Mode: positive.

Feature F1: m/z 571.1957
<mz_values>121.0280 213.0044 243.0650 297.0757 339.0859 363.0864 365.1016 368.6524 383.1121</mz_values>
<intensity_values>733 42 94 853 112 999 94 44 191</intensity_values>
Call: No confident match or formula. Retention 14.4 min.

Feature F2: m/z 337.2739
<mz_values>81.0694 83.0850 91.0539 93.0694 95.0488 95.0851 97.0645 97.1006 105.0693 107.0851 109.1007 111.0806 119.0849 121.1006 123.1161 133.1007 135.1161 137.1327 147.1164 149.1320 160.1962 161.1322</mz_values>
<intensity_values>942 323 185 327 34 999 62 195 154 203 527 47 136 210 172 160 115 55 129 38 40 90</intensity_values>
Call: The ion is C21H37O3+. (p = 1.00). Retention 14.3 min.
Annotated peaks: m/z 81.0694 C6H9+ | m/z 83.0850 C6H11+ | m/z 91.0539 C7H7+ | m/z 93.0694 C7H9+ | m/z 95.0851 C7H11+ | m/z 97.0645 C6H9O+ | m/z 97.1006 C7H13+ | m/z 105.0693 C8H9+ | m/z 107.0851 C8H11+ | m/z 109.1007 C8H13+ | m/z 111.0806 C7H11O+ | m/z 119.0849 C9H11+ | m/z 121.1006 C9H13+ | m/z 123.1161 C9H15+ | m/z 133.1007 C10H13+ | m/z 135.1161 C10H15+ | m/z 137.1327 C10H17+ | m/z 147.1164 C11H15+ | m/z 161.1322 C12H17+

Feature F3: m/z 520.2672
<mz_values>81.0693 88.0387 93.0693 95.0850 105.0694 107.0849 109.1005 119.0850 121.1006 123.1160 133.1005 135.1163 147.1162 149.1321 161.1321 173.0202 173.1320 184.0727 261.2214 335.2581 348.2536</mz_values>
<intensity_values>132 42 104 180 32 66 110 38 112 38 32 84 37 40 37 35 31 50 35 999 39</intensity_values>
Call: The ion is C24H43NO9P+. (p = 0.99). Retention 14.3 min.
Annotated peaks: m/z 81.0693 C6H9+ | m/z 88.0387 C3H6NO2+ | m/z 93.0693 C7H9+ | m/z 95.0850 C7H11+ | m/z 107.0849 C8H11+ | m/z 109.1005 C8H13+ | m/z 121.1006 C9H13+ | m/z 135.1163 C10H15+ | m/z 149.1321 C11H17+ | m/z 184.0727 C5H15NO4P+ | m/z 335.2581 C21H35O3+

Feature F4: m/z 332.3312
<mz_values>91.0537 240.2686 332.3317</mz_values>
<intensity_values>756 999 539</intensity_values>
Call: [M]+ of C23H42N: Benzyl-dimethyl-tetradecylammonium, CCCCCCCCCCCCCC[N+](C)(C)Cc1ccccc1, or an isomer much like it. (p = 0.98). Retention 14.6 min.
Chance of each structure for C23H42N [M]+: 98% Benzyl-dimethyl-tetradecylammonium, CCCCCCCCCCCCCC[N+](C)(C)Cc1ccccc1 | 2% not listed
Annotated peaks: m/z 91.0537 C7H7+ | m/z 240.2686 C16H34N+ | m/z 332.3317 C23H42N+ (precursor)

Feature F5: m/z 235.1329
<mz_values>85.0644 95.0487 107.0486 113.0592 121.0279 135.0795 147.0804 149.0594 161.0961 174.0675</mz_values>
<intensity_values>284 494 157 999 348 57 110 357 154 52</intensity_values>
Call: The ion is C14H19O3+. (p = 1.00). Retention 14.0 min.
Annotated peaks: m/z 85.0644 C5H9O+ | m/z 95.0487 C6H7O+ | m/z 107.0486 C7H7O+ | m/z 113.0592 C6H9O2+ | m/z 121.0279 C7H5O2+ | m/z 135.0795 C9H11O+ | m/z 147.0804 C10H11O+ | m/z 149.0594 C9H9O2+ | m/z 161.0961 C11H13O+

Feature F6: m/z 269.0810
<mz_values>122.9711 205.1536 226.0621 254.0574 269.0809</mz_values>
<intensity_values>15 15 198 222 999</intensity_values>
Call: Likely formula C16H12O4 ([M+H]+, ion C16H13O4+). Likely class: Flavonoids. (p = 0.92). Retention 13.8 min.
Chance of each structure for C16H12O4 [M+H]+: 19% Tectochrysin, COc1cc(O)c2c(=O)cc(-c3ccccc3)oc2c1 | 4% Trigraecum, COc1cc2c(=O)cc(-c3ccccc3)oc2cc1O | 77% not listed
Annotated peaks: m/z 226.0621 C14H10O3+• | m/z 254.0574 C15H10O4+• | m/z 269.0809 C16H13O4+ (precursor)

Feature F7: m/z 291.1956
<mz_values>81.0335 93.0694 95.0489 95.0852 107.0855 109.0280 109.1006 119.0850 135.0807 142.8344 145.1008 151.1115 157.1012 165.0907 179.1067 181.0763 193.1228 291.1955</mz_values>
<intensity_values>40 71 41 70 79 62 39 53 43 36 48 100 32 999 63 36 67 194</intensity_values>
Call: The ion is C18H27O3+. (p = 1.00). Retention 14.0 min.
Annotated peaks: m/z 81.0335 C5H5O+ | m/z 93.0694 C7H9+ | m/z 95.0489 C6H7O+ | m/z 95.0852 C7H11+ | m/z 107.0855 C8H11+ | m/z 109.0280 C6H5O2+ | m/z 119.0850 C9H11+ | m/z 135.0807 C9H11O+ | m/z 145.1008 C11H13+ | m/z 151.1115 C10H15O+ | m/z 165.0907 C10H13O2+ | m/z 179.1067 C11H15O2+ | m/z 291.1955 C18H27O3+ (precursor)

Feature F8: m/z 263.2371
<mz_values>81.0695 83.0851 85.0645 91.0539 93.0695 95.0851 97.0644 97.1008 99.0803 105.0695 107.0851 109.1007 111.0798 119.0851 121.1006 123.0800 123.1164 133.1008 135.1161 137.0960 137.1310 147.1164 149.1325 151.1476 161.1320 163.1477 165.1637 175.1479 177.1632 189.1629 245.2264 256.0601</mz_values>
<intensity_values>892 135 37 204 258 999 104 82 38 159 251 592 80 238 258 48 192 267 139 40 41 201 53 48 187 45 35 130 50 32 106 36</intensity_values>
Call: The ion is C18H31O+. (p = 1.00). Retention 14.8 min.
Annotated peaks: m/z 81.0695 C6H9+ | m/z 83.0851 C6H11+ | m/z 91.0539 C7H7+ | m/z 93.0695 C7H9+ | m/z 95.0851 C7H11+ | m/z 97.0644 C6H9O+ | m/z 97.1008 C7H13+ | m/z 105.0695 C8H9+ | m/z 107.0851 C8H11+ | m/z 109.1007 C8H13+ | m/z 111.0798 C7H11O+ | m/z 119.0851 C9H11+ | m/z 121.1006 C9H13+ | m/z 123.0800 C8H11O+ | m/z 123.1164 C9H15+ | m/z 133.1008 C10H13+ | m/z 135.1161 C10H15+ | m/z 147.1164 C11H15+ | m/z 149.1325 C11H17+ | m/z 151.1476 C11H19+ | m/z 161.1320 C12H17+ | m/z 163.1477 C12H19+ | m/z 175.1479 C13H19+ | m/z 177.1632 C13H21+ | m/z 245.2264 C18H29+

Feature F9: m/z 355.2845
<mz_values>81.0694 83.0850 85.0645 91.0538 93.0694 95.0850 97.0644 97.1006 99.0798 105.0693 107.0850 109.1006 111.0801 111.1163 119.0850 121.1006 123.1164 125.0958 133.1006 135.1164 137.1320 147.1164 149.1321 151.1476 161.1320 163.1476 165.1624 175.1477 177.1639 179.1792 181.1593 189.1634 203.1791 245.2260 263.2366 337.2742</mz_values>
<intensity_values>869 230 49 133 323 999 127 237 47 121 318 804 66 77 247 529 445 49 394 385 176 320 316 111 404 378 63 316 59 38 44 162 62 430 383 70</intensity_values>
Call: Likely formula C21H38O4 ([M+H]+, ion C21H39O4+). (p = 0.93). Retention 14.8 min.
Annotated peaks: m/z 81.0694 C6H9+ | m/z 83.0850 C6H11+ | m/z 85.0645 C5H9O+ | m/z 91.0538 C7H7+ | m/z 93.0694 C7H9+ | m/z 95.0850 C7H11+ | m/z 97.0644 C6H9O+ | m/z 97.1006 C7H13+ | m/z 99.0798 C6H11O+ | m/z 105.0693 C8H9+ | m/z 107.0850 C8H11+ | m/z 109.1006 C8H13+ | m/z 111.0801 C7H11O+ | m/z 111.1163 C8H15+ | m/z 119.0850 C9H11+ | m/z 121.1006 C9H13+ | m/z 123.1164 C9H15+ | m/z 125.0958 C8H13O+ | m/z 133.1006 C10H13+ | m/z 135.1164 C10H15+ | m/z 137.1320 C10H17+ | m/z 147.1164 C11H15+ | m/z 149.1321 C11H17+ | m/z 151.1476 C11H19+ | m/z 161.1320 C12H17+ | m/z 163.1476 C12H19+ | m/z 165.1624 C12H21+ | m/z 175.1477 C13H19+ | m/z 177.1639 C13H21+ | m/z 189.1634 C14H21+ | m/z 245.2260 C18H29+ | m/z 263.2366 C18H31O+

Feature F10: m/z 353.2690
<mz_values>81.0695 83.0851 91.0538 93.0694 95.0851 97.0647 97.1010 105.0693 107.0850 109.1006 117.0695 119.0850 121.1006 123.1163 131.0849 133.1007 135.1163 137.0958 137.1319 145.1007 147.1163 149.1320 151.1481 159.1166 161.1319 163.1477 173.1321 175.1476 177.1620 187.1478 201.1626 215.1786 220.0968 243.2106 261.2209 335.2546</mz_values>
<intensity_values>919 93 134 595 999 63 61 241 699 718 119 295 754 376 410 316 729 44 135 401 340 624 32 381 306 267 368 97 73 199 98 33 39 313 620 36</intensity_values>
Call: [M+H]+ of MG 18:3, C21H36O4. (p = 0.92). Retention 13.8 min.
Annotated peaks: m/z 81.0695 C6H9+ | m/z 83.0851 C6H11+ | m/z 91.0538 C7H7+ | m/z 93.0694 C7H9+ | m/z 95.0851 C7H11+ | m/z 97.0647 C6H9O+ | m/z 97.1010 C7H13+ | m/z 105.0693 C8H9+ | m/z 107.0850 C8H11+ | m/z 109.1006 C8H13+ | m/z 117.0695 C9H9+ | m/z 119.0850 C9H11+ | m/z 121.1006 C9H13+ | m/z 123.1163 C9H15+ | m/z 131.0849 C10H11+ | m/z 133.1007 C10H13+ | m/z 135.1163 C10H15+ | m/z 137.0958 C9H13O+ | m/z 137.1319 C10H17+ | m/z 145.1007 C11H13+ | m/z 147.1163 C11H15+ | m/z 149.1320 C11H17+ | m/z 159.1166 C12H15+ | m/z 161.1319 C12H17+ | m/z 163.1477 C12H19+ | m/z 173.1321 C13H17+ | m/z 175.1476 C13H19+ | m/z 187.1478 C14H19+ | m/z 243.2106 C18H27+ | m/z 261.2209 C18H29O+

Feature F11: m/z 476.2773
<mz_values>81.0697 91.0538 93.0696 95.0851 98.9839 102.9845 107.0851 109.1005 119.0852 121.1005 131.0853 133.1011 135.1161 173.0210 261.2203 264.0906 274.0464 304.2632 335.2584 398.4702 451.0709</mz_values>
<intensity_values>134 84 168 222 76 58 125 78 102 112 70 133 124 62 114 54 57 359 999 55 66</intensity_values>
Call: lysophosphatidylethanolamine; LPE 18:3; C23H42NO7P; [M+H]+. Retention 14.2 min.
Annotated peaks: m/z 81.0697 C6H9+ | m/z 91.0538 C7H7+ | m/z 93.0696 C7H9+ | m/z 95.0851 C7H11+ | m/z 98.9839 H4O4P+ | m/z 107.0851 C8H11+ | m/z 109.1005 C8H13+ | m/z 119.0852 C9H11+ | m/z 121.1005 C9H13+ | m/z 131.0853 C10H11+ | m/z 133.1011 C10H13+ | m/z 135.1161 C10H15+ | m/z 173.0210 C3H10O6P+ | m/z 261.2203 C18H29O+ | m/z 304.2632 C20H34NO+

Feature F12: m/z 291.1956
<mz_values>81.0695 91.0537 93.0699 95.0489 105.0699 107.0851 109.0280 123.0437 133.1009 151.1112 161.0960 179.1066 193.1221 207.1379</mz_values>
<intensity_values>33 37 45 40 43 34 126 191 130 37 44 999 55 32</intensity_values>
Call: The ion is C18H27O3+. (p = 1.00). Retention 13.8 min.
Annotated peaks: m/z 93.0699 C7H9+ | m/z 95.0489 C6H7O+ | m/z 105.0699 C8H9+ | m/z 109.0280 C6H5O2+ | m/z 123.0437 C7H7O2+ | m/z 133.1009 C10H13+ | m/z 161.0960 C11H13O+ | m/z 179.1066 C11H15O2+ | m/z 193.1221 C12H17O2+

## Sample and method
Sample origin: Sorghum bicolor
Acquired on: Orbitrap Fusion
Strain: accession PI56
Method: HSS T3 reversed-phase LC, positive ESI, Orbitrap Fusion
Material: root
Data set: Sorghum Root Metabolomics
MassIVE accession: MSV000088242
